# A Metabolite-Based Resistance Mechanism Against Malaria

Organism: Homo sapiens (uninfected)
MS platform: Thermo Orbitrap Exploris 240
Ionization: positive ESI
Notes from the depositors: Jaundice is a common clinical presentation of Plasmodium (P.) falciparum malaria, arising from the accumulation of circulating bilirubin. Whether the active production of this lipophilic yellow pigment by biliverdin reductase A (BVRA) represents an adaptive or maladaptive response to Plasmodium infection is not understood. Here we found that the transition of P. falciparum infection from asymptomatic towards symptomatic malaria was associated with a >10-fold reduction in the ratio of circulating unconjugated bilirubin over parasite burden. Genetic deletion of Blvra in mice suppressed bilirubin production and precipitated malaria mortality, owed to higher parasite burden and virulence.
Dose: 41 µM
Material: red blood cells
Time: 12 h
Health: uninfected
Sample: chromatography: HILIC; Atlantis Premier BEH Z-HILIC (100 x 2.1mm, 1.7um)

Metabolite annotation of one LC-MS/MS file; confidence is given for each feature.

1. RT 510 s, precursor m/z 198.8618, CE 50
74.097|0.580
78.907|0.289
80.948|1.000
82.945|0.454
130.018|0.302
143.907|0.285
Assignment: Unassigned.

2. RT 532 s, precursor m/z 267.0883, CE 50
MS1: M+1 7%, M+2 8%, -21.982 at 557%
109.847|0.568
133.006|0.580 C3H5N2O2S+
180.020|1.000 C5H7N3NaOS+ (loss of C4H9NO)
192.057|0.736 C7H11N3NaS+ (loss of C2H5NO2)
Assignment: Composition C9H16N4NaO2S+; not identified further. Another ion of the same compound would help confirm this. (p = 0.93)

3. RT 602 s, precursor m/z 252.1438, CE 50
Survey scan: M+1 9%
73.029|0.151 C3H5O2+
98.876|0.134
104.107|1.000 C5H14NO+
132.102|0.172 C6H14NO2+
141.079|0.119
252.142|0.253 precursor
Assignment: Tentative composition C10H22NO6+. (p = 0.84)

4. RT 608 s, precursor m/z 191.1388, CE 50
60.081|1.000 C3H10N+
74.060|0.541 C3H8NO+
104.071|0.428 C4H10NO2+ (loss of C4H9NO)
127.881|0.358
Assignment: Composition C8H19N2O3+; not identified further. (p = 1.00)

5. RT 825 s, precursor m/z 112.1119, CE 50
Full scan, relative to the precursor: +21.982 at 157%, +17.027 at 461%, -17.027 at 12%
70.065|0.037 C4H8N+ (loss of C3H6)
84.081|0.234 C5H10N+ (loss of C2H4)
112.112|1.000 precursor
Assignment: Composition C7H14N+; not identified further. Possibly formed in the source. (p = 1.00)

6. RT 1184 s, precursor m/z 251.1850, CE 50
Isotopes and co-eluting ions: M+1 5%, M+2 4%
59.049|1.000 C3H7O+
87.085|0.334
119.844|0.300
Assignment: Composition C12H27O5+; not identified further. (p = 0.94).
Chance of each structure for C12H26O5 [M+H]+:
Tetrapropylene glycol, CC(O)COC(C)COC(C)COC(C)CO: 25%
CC(O)COC(C)COCC(C)OCC(C)O: 3%
not listed: 72%
